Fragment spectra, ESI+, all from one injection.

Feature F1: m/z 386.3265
81.0702|30 C6H9+; 83.0856|24 C6H11+; 87.0443|14 C4H7O2+; 93.0701|7 C7H9+; 95.0857|41 C7H11+; 97.1012|24 C7H13+; 107.0856|11 C8H11+; 109.1011|24 C8H13+; 111.0806|5 C7H11O+; 111.1169|9 C8H15+; 119.0852|7 C9H11+; 121.0648|13 C8H9O+; 121.1014|16 C9H13+; 123.1168|16 C9H15+; 133.1013|9 C10H13+; 135.1169|15 C10H15+; 137.1326|10 C10H17+; 149.1325|9 C11H17+; 161.1323|14 C12H17+; 177.1275|20 C12H17O+; 179.1425|7 C12H19O+; 207.1014|36; 263.1642|4; 273.2578|4 C20H33+; 291.2669|4 C20H35O+ (C2H9NO3 lost); 303.1379|11; 304.1405|38; 309.2773|19 C20H37O2+ (C2H7NO2 lost); 319.2633|42 C21H35O2+ (CH9NO2 lost); 319.2999|9; 325.3270|7; 336.3274|21; 337.2380|8; 337.2736|100 C21H37O3+ (CH7NO lost); 351.2896|8 C22H39O3+ (H2O + NH3 lost); 368.3524|26
Annotation?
C22H44NO4+; most likely C22H40O4 as [M+NH4]+. No structure assigned. Retention time: 11.0 min.

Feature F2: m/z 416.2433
81.0701|17 C6H9+; 93.0700|6 C7H9+; 95.0856|23 C7H11+; 107.0854|11 C8H11+; 109.1012|18 C8H13+; 119.0858|7 C9H11+; 121.1011|15 C9H13+; 123.1168|12 C9H15+; 133.1010|6 C10H13+; 135.1168|14 C10H15+; 137.1326|20 C10H17+; 147.1168|6 C11H15+; 149.1324|6 C11H17+; 177.1638|8 C13H21+; 191.1795|40 C14H23+; 208.0607|7 C10H10NO4+; 210.0398|11 C9H8NO5+; 214.0867|11 C13H12NO2+; 242.0811|12 C14H12NO3+; 244.0976|5 C14H14NO3+; 247.1694|6 C16H23O2+; 256.0967|11 C15H14NO3+; 262.1078|18 C14H16NO4+; 274.1074|15 C15H16NO4+; 292.1164|7; 298.1439|6 C18H20NO3+; 316.1540|14 C18H22NO4+; 322.2161|6 C22H28NO+ (C2H6O4 lost); 330.1694|9 C19H24NO4+ (C5H10O lost); 342.1706|7 C20H24NO4+ (C4H10O lost); 354.2430|22 C23H32NO2+ (CH2O3 lost); 372.2542|9 C23H34NO3+ (CO2 lost); 380.2222|18 C24H30NO3+ (2 H2O lost); 398.1713|7; 398.2330|100 C24H32NO4+ (H2O lost); 416.2441|79 C24H34NO5+ (precursor)
Annotation?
Composition C24H34NO5+; not identified further. Retention time: 10.3 min.

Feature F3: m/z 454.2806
81.0701|20 C6H9+; 93.0702|36 C7H9+; 95.0856|28 C7H11+; 105.0698|23 C8H9+; 107.0856|100 C8H11+; 109.0649|21 C7H9O+; 109.1013|39 C8H13+; 119.0855|43 C9H11+; 121.1011|38 C9H13+; 123.0806|22 C8H11O+; 131.0853|21 C10H11+; 133.1013|43 C10H13+; 135.0805|33 C9H11O+; 137.0962|41 C9H13O+; 145.1011|26 C11H13+; 147.0804|21 C10H11O+; 149.0963|31 C10H13O+; 153.0913|26 C9H13O2+; 159.1171|18 C12H15+; 161.0964|23 C11H13O+; 165.0909|27 C10H13O2+; 167.1070|47 C10H15O2+; 171.1172|16 C13H15+; 173.0966|17 C12H13O+; 179.1069|18 C11H15O2+; 191.1067|19 C12H15O2+; 193.1224|18 C12H17O2+; 215.1068|16 C14H15O2+; 313.1803|17; 327.1962|18 C21H27O3+; 345.2061|21 C21H29O4+; 355.1913|18 C22H27O4+ (C2H13NO3 lost); 363.2155|26 C21H31O5+ (C3H9NO2 lost); 387.2156|23 C23H31O5+ (CH9NO2 lost); 405.2293|37; 437.2579|20
Best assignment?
C24H40NO7+; most likely C24H36O7 as [M+NH4]+. No structure assigned. Retention time: 10.2 min.

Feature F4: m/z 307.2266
79.0544|13 C6H7+; 81.0701|15 C6H9+; 83.0857|10 C6H11+; 91.0543|10 C7H7+; 93.0699|19 C7H9+; 95.0491|12 C6H7O+; 95.0856|18 C7H11+; 97.1013|7 C7H13+; 105.0700|12 C8H9+; 107.0855|21 C8H11+; 109.1012|12 C8H13+; 111.0807|8 C7H11O+; 119.0856|15 C9H11+; 121.1013|17 C9H13+; 123.0803|7 C8H11O+; 125.0960|17 C8H13O+; 131.0857|10 C10H11+; 133.1011|13 C10H13+; 135.0804|13 C9H11O+; 135.1166|11 C10H15+; 145.1011|13 C11H13+; 147.1169|14 C11H15+; 149.0963|9 C10H13O+; 159.1172|15 C12H15+; 163.1116|11 C11H15O+; 173.1321|10 C13H17+; 177.1275|9 C12H17O+; 191.1429|7 C13H19O+; 205.1958|10 C15H25+; 229.1951|17 C17H25+ (C2H6O3 lost); 247.2046|18 C17H27O+ (C2H4O2 lost); 257.1907|17 C18H25O+ (CH6O2 lost); 275.1425|9; 275.2002|100 C18H27O2+ (CH4O lost); 289.2163|7 C19H29O2+ (H2O lost); 307.2276|31 C19H31O3+ (precursor)
Annotation?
Composition C19H31O3+; not identified further. Retention time: 10.8 min.

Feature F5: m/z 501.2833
81.0700|26 C6H9+; 85.0650|12 C5H9O+; 93.0699|25 C7H9+; 95.0855|36 C7H11+; 97.1013|9 C7H13+; 105.0698|27 C8H9+; 107.0855|40 C8H11+; 109.0650|32 C7H9O+; 109.1013|24 C8H13+; 111.0802|10 C7H11O+; 119.0858|23 C9H11+; 121.1011|25 C9H13+; 123.0807|11 C8H11O+; 125.0965|10 C8H13O+; 131.0858|12 C10H11+; 133.1014|26 C10H13+; 135.0807|10 C9H11O+; 135.1166|10 C10H15+; 137.0963|12 C9H13O+; 145.1009|28 C11H13+; 147.0802|21 C10H11O+; 147.1171|11 C11H15+; 149.0961|13 C10H13O+; 157.1013|13 C12H13+; 159.1169|23 C12H15+; 161.1320|10 C12H17+; 165.0919|12 C10H13O2+; 171.1166|11 C13H15+; 173.0964|10 C12H13O+; 173.1326|11 C13H17+; 175.1121|12 C12H15O+; 185.0961|10 C13H13O+; 189.1272|9 C13H17O+; 211.1124|10 C15H15O+; 267.1387|11 C18H19O2+; 501.2867|100 C29H41O7+ (precursor)
Which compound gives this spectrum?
Formula C29H40O7 ([M+H]+), rings plus double bonds: 10. No structure assigned. Retention time: 10.5 min.

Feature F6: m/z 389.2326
81.0701|23 C6H9+; 93.0700|27 C7H9+; 95.0856|22 C7H11+; 105.0699|24 C8H9+; 107.0854|32 C8H11+; 109.0650|19 C7H9O+; 109.1012|25 C8H13+; 119.0854|30 C9H11+; 121.1010|32 C9H13+; 133.1012|33 C10H13+; 135.0806|19 C9H11O+; 145.1013|30 C11H13+; 147.1167|25 C11H15+; 149.0962|20 C10H13O+; 157.1013|19 C12H13+; 159.0808|19 C11H11O+; 159.1169|24 C12H15+; 171.1166|30 C13H15+; 173.0955|19 C12H13O+; 173.1331|19 C13H17+; 197.1324|25 C15H17+; 203.1064|19 C13H15O2+; 213.1279|20 C15H17O+; 231.1384|23 C15H19O2+; 279.1740|19 C20H23O+; 297.1483|24; 297.1849|38 C20H25O2+ (C3H8O3 lost); 315.1961|29 C20H27O3+ (C3H6O2 lost); 329.1755|19 C20H25O4+ (C3H8O lost); 329.2121|19 C21H29O3+ (C2H4O2 lost); 339.1960|28 C22H27O3+ (CH6O2 lost); 357.1687|19; 357.2062|31 C22H29O4+ (CH4O lost); 358.1490|20; 371.2218|21 C23H31O4+ (H2O lost); 389.2339|100 C23H33O5+ (precursor)
Annotation?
Composition C23H33O5+; not identified further. Retention time: 10.5 min.

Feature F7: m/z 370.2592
79.0546|6 C6H7+; 81.0701|5 C6H9+; 83.0857|6 C6H11+; 85.1013|9 C6H13+; 91.0544|4 C7H7+; 93.0700|7 C7H9+; 95.0492|4 C6H7O+; 95.0855|9 C7H11+; 97.1013|6 C7H13+; 107.0856|9 C8H11+; 109.1013|10 C8H13+; 113.0960|10 C7H13O+; 119.0857|6 C9H11+; 121.1014|5 C9H13+; 123.0804|5 C8H11O+; 123.1170|4; 125.0958|7 C8H13O+; 133.1012|7 C10H13+; 135.0806|4 C9H11O+; 145.1014|5 C11H13+; 149.0963|4; 151.1118|4 C10H15O+; 165.1275|25 C11H17O+; 173.1326|4 C13H17+; 179.1430|10 C12H19O+; 207.1383|5 C13H19O2+; 261.1489|4; 275.1644|4 C17H23O3+ (C3H13NO2 lost); 277.2161|100 C18H29O2+ (C2H7NO3 lost); 294.2431|7 C18H32NO2+ (C2H4O3 lost); 295.2266|24 C18H31O3+ (C2H5NO2 lost); 309.2420|94 C19H33O3+ (CH3NO2 lost); 321.2065|5 C19H29O4+ (CH7NO lost); 338.1502|5; 338.2347|10
Which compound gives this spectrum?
Composition C20H36NO5+; not identified further. Retention time: 10.2 min.

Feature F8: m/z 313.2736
79.0543|10 C6H7+; 81.0701|100 C6H9+; 83.0856|68 C6H11+; 85.1015|6 C6H13+; 91.0543|25 C7H7+; 95.0855|71 C7H11+; 97.1013|66 C7H13+; 99.0439|6 C5H7O2+; 105.0700|8 C8H9+; 107.0853|34 C8H11+; 109.1014|56 C8H13+; 111.1169|35 C8H15+; 119.0857|16 C9H11+; 121.1012|32 C9H13+; 123.1171|62 C9H15+; 125.1327|8 C9H17+; 133.1011|15 C10H13+; 135.1169|13 C10H15+; 137.1326|11 C10H17+; 141.1273|71 C9H17O+; 144.8597|8; 147.1166|27 C11H15+; 149.1331|10 C11H17+; 161.1326|13 C12H17+; 163.1483|14 C12H19+; 165.1279|7 C11H17O+; 175.1492|8; 179.1442|7; 181.1587|7 C12H21O+; 189.1631|10; 229.8710|8; 245.2259|53 C18H29+ (CH8O3 lost); 253.2520|13 C17H33O+ (C2H4O2 lost); 263.2375|42 C18H31O+ (CH6O2 lost); 281.2451|12; 299.2580|73 C18H35O3+ (CH2 lost)
Annotation?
Composition C19H37O3+; not identified further. Class: Fatty Acyls. Retention time: 11.2 min.

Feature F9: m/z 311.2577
79.0545|12 C6H7+; 81.0701|86 C6H9+; 83.0858|17 C6H11+; 85.0649|9 C5H9O+; 85.1012|10 C6H13+; 93.0699|20 C7H9+; 95.0855|98 C7H11+; 97.0648|11 C6H9O+; 97.1010|17 C7H13+; 99.0804|9 C6H11O+; 107.0855|18 C8H11+; 109.1012|73 C8H13+; 111.0804|9 C7H11O+; 113.0962|12 C7H13O+; 119.0856|9 C9H11+; 121.1012|27 C9H13+; 123.1169|36 C9H15+; 125.0961|17 C8H13O+; 127.1115|8; 131.0857|8 C10H11+; 133.1011|16 C10H13+; 135.1166|24 C10H15+; 137.1321|16 C10H17+; 141.1279|7; 145.1010|7 C11H13+; 147.1168|9 C11H15+; 149.1324|16 C11H17+; 161.1322|11 C12H17+; 169.1220|18; 173.1326|9; 177.1638|7 C13H21+; 223.1699|8; 243.2107|12 C18H27+ (CH8O3 lost); 251.2362|8; 261.2208|21 C18H29O+ (CH6O2 lost); 279.2316|100 C18H31O2+ (CH4O lost)
What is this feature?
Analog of FA 18:2;O; mass difference +14.0157, +CH2. 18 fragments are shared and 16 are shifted. So [M+H]+ of C19H34O3. Most simply one more CH2 (methylated form or homolog), position undetermined. The link is tentative. Retention time: 11.1 min.

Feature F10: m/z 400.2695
81.0700|22 C6H9+; 83.0858|7 C6H11+; 85.0285|100 C4H5O2+; 93.0697|6 C7H9+; 95.0855|29 C7H11+; 107.0854|7 C8H11+; 109.0648|7 C7H9O+; 109.1012|20 C8H13+; 119.0852|13 C9H11+; 121.1012|18 C9H13+; 123.1168|8 C9H15+; 125.0598|6 C7H9O2+; 131.0858|7 C10H11+; 133.1013|8 C10H13+; 135.1166|7 C10H15+; 145.1011|15 C11H13+; 147.0804|6 C10H11O+; 147.1167|7 C11H15+; 159.1171|7 C12H15+; 171.1167|7 C13H15+; 185.1328|13 C14H17+; 269.1531|7 C18H21O2+; 273.1846|18 C18H25O2+; 287.1635|7 C18H23O3+; 291.1945|19 C18H27O3+; 301.1789|19 C19H25O3+ (C2H13NO3 lost); 305.2110|13 C19H29O3+ (C2H9NO3 lost); 311.2931|7; 319.1901|41 C19H27O4+ (C2H11NO2 lost); 333.2057|7 C20H29O4+ (CH9NO2 lost); 333.2415|7; 351.1800|14; 351.2170|16 C20H31O5+ (CH7NO lost); 364.2163|7; 368.1949|7; 369.2280|18 C20H33O6+ (CH5N lost)
What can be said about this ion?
C21H38NO6+; most likely C21H34O6 as [M+NH4]+. No structure assigned. Retention time: 10.3 min.

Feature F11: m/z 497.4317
81.0702|4; 83.0857|7 C6H11+; 89.0600|3; 95.0855|9 C7H11+; 100.1121|100 C6H14N+; 111.0440|8 C6H7O2+; 128.0703|4; 182.1530|15; 209.1648|7 C12H21N2O+; 210.1490|58 C12H20NO2+; 227.1756|12 C12H23N2O2+; 228.1591|23 C12H22NO3+; 239.2368|4; 242.1748|5 C13H24NO3+; 259.2025|26 C13H27N2O3+; 338.3418|72 C22H44NO+; 355.3687|15 C22H47N2O+; 465.4050|41 C28H53N2O3+ (CH4O lost); 497.4316|45 C29H57N2O4+ (precursor)
Identity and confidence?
C29H57N2O4+; most likely C29H56N2O4 as [M+H]+. No structure assigned. Class: Fatty Acyls. Retention time: 11.2 min.

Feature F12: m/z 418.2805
81.0701|5 C6H9+; 83.0856|6 C6H11+; 95.0856|6 C7H11+; 111.0804|8 C7H11O+; 121.1012|4 C9H13+; 125.0961|6 C8H13O+; 131.0857|4 C10H11+; 133.1012|5 C10H13+; 137.0961|12 C9H13O+; 139.0754|16 C8H11O2+; 151.0753|4 C9H11O2+; 153.0909|5 C9H13O2+; 157.0857|5 C8H13O3+; 161.0962|6 C11H13O+; 165.0912|5 C10H13O2+; 189.1122|15 C9H17O4+; 203.1273|5 C10H19O4+; 213.1636|5 C16H21+; 231.1742|6; 241.1589|9; 249.1844|5; 259.1692|43; 261.1847|9; 263.2003|5; 277.1797|37; 287.1637|21 C18H23O3+; 291.1953|13 C18H27O3+; 293.2108|7 C18H29O3+; 305.1743|76 C18H25O4+; 309.2058|20 C18H29O4+; 319.1912|5 C19H27O4+ (C2H13NO3 lost); 323.1858|6 C18H27O5+ (C3H13NO2 lost); 337.2008|100 C19H29O5+ (C2H11NO2 lost); 341.2330|13 C19H33O5+ (C2H7NO2 lost); 355.2119|24 C19H31O6+ (C2H9NO lost); 369.2282|23 C20H33O6+ (CH7NO lost)
Which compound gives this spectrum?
C21H40NO7+; most likely C21H36O7 as [M+NH4]+. No structure assigned. Retention time: 10.2 min.

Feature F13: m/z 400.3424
79.0545|6 C6H7+; 81.0701|49 C6H9+; 83.0857|17 C6H11+; 85.0649|14 C5H9O+; 93.0700|11 C7H9+; 95.0855|71 C7H11+; 97.1012|24 C7H13+; 107.0854|15 C8H11+; 109.1012|54 C8H13+; 111.1168|19 C8H15+; 119.0856|6 C9H11+; 121.1012|25 C9H13+; 123.1169|41 C9H15+; 133.1011|13 C10H13+; 135.1166|32 C10H15+; 137.1323|15 C10H17+; 147.1168|11 C11H15+; 149.1326|28 C11H17+; 161.1325|12 C12H17+; 163.1481|13 C12H19+; 165.1646|6 C12H21+; 175.1471|8; 177.1635|11 C13H21+; 191.1799|13 C14H23+; 203.1796|6 C15H23+; 231.2111|6; 267.2316|16 C17H31O2+; 287.2723|32 C21H35+; 291.2314|5; 295.2626|11 C19H35O2+; 305.2831|58 C21H37O+ (C2H9NO3 lost); 315.2701|25; 319.2270|19; 323.2941|6 C21H39O2+ (C2H7NO2 lost); 333.2783|53 C22H37O2+ (CH9NO2 lost); 351.2899|100 C22H39O3+ (CH7NO lost)
Annotation?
C23H46NO4+; most likely C23H42O4 as [M+NH4]+. No structure assigned. Retention time: 11.0 min.

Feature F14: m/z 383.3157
79.0546|5 C6H7+; 81.0700|45 C6H9+; 83.0858|10 C6H11+; 85.0649|17 C5H9O+; 93.0700|27 C7H9+; 95.0855|47 C7H11+; 97.0650|9 C6H9O+; 97.1007|19 C7H13+; 107.0857|25 C8H11+; 109.0647|5 C7H9O+; 109.1012|28 C8H13+; 111.0800|6 C7H11O+; 111.1168|6 C8H15+; 119.0854|21 C9H11+; 121.1014|29 C9H13+; 123.1166|31 C9H15+; 133.1013|20 C10H13+; 135.1169|24 C10H15+; 147.1171|8 C11H15+; 149.1327|21 C11H17+; 161.1322|6 C12H17+; 163.1485|6 C12H19+; 175.1481|9 C13H19+; 177.1635|7 C13H21+; 183.1173|5 C14H15+; 201.1652|5; 291.2667|10; 301.2527|8 C21H33O+ (C2H10O3 lost); 305.2816|5; 319.2276|12; 319.2623|100 C21H35O2+ (C2H8O2 lost); 333.2776|27 C22H37O2+ (CH6O2 lost); 351.2880|32 C22H39O3+ (CH4O lost); 365.2462|6; 365.3004|6; 368.1784|6
What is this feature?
C23H43O4+; most likely C23H42O4 as [M+H]+. No structure assigned. Class: Fatty Acyls. Retention time: 11.1 min.
Structure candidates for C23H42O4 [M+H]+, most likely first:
dimethyl henicos-10-enedioate, COC(=O)CCCCCCCCC=CCCCCCCCCCC(=O)OC 15%
something else 85%

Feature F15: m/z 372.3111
81.0699|17 C6H9+; 83.0857|7 C6H11+; 88.0758|100; 91.0575|50; 92.0568|7; 93.0697|8 C7H9+; 95.0856|20 C7H11+; 97.1011|6 C7H13+; 106.0862|20; 107.0855|7 C8H11+; 109.1012|14 C8H13+; 111.0805|5 C7H11O+; 121.1011|9 C9H13+; 123.1169|8 C9H15+; 127.1117|30 C8H15O+; 135.1167|6 C10H15+; 137.1325|5 C10H17+; 149.1324|3; 259.2417|6 C19H31+; 268.9783|9; 269.9787|10; 283.2628|10 C18H35O2+ (C3H7NO2 lost); 285.0091|19; 286.0099|39; 295.2620|13 C19H35O2+ (C2H7NO2 lost); 300.0614|5; 304.0199|9; 305.2474|16 C20H33O2+ (CH9NO2 lost); 311.2941|45 C20H39O2+ (CH3NO2 lost); 323.1993|7; 323.2579|71 C20H35O3+ (CH7NO lost); 356.0709|26
What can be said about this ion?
Composition C21H42NO4+; not identified further. Retention time: 10.9 min.

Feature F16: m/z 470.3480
81.0702|14 C6H9+; 83.0492|7 C5H7O+; 95.0856|17 C7H11+; 97.0647|9 C6H9O+; 97.1011|7 C7H13+; 100.0756|18 C5H10NO+; 107.0855|12 C8H11+; 109.1012|22 C8H13+; 111.0441|33 C6H7O2+; 115.0752|13 C6H11O2+; 119.0856|8 C9H11+; 121.1010|8 C9H13+; 123.1167|8 C9H15+; 127.1116|16 C8H15O+; 128.0705|100 C6H10NO2+; 128.1433|8 C8H18N+; 129.0546|7 C6H9O3+; 135.1167|8 C10H15+; 143.0704|18 C7H11O3+; 154.1225|32 C9H16NO+; 159.1173|6 C12H15+; 160.0970|40 C7H14NO3+; 161.0808|15 C7H13O4+; 169.1225|24 C10H17O2+; 186.1489|98 C10H20NO2+; 254.2124|8 C15H28NO2+; 264.1577|11; 268.2267|8 C16H30NO2+; 279.2318|54 C18H31O2+; 286.2379|11 C16H32NO3+; 296.1849|19 C16H26NO4+; 297.2408|6; 311.2580|21 C19H35O3+; 328.2115|23 C17H30NO5+; 438.3210|36 C25H44NO5+ (CH4O lost); 470.3469|16 C26H48NO6+ (precursor)
Annotation?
Composition C26H48NO6+; not identified further. Retention time: 10.5 min.

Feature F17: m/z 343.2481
79.0544|7 C6H7+; 81.0700|45 C6H9+; 83.0857|9 C6H11+; 93.0699|13 C7H9+; 95.0855|38 C7H11+; 97.1011|11 C7H13+; 105.0335|57 C7H5O+; 107.0855|12 C8H11+; 109.1012|36 C8H13+; 119.0855|11 C9H11+; 121.1012|22 C9H13+; 123.1168|24 C9H15+; 129.0545|8 C6H9O3+; 131.0855|8 C10H11+; 133.1012|15 C10H13+; 135.0806|7 C9H11O+; 135.1166|20 C10H15+; 137.0959|8 C9H13O+; 137.1327|8 C10H17+; 139.0754|12 C8H11O2+; 145.1014|10 C11H13+; 147.1169|7 C11H15+; 149.1325|10 C11H17+; 151.1116|9 C10H15O+; 153.0910|28 C9H13O2+; 159.1169|10 C12H15+; 163.0753|80 C10H11O2+; 167.1068|11 C10H15O2+; 215.1794|32 C16H23+; 233.1901|29 C16H25O+; 241.1224|11; 261.1847|20 C17H25O2+ (C2H10O3 lost); 265.2160|100 C17H29O2+ (C2H6O3 lost); 279.1954|30 C17H27O3+ (C2H8O2 lost); 293.2471|7; 311.1625|12
Annotation?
C19H35O5+; most likely C19H34O5 as [M+H]+. No structure assigned. Class: Fatty Acyls. Retention time: 10.5 min.

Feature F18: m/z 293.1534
81.0700|5 C6H9+; 83.0858|4 C6H11+; 93.0701|4 C7H9+; 95.0855|5 C7H11+; 107.0857|4 C8H11+; 109.1012|4 C8H13+; 121.1013|5 C9H13+; 125.0961|13 C8H13O+; 145.1010|4 C11H13+; 153.0912|4 C9H13O2+; 159.1166|3; 191.1792|5; 219.1384|7; 235.1110|3; 251.1431|6 C18H19O+ (C2H2O lost); 261.1494|3; 261.1855|4; 263.1067|11 C18H15O2+ (C2H6 lost); 265.1582|5 C19H21O+ (CO lost); 275.2005|4; 278.1299|90 C19H18O2+•; 293.1533|100 C20H21O2+ (precursor)
What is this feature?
Composition C20H21O2+; not identified further. Retention time: 10.6 min.

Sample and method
Source given for the study: environmental samples
Acquired on: Q Exactive
This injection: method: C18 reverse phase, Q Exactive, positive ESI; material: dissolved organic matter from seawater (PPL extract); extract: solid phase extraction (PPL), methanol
Dataset: Lab ETNP 2017 and 2018
MassIVE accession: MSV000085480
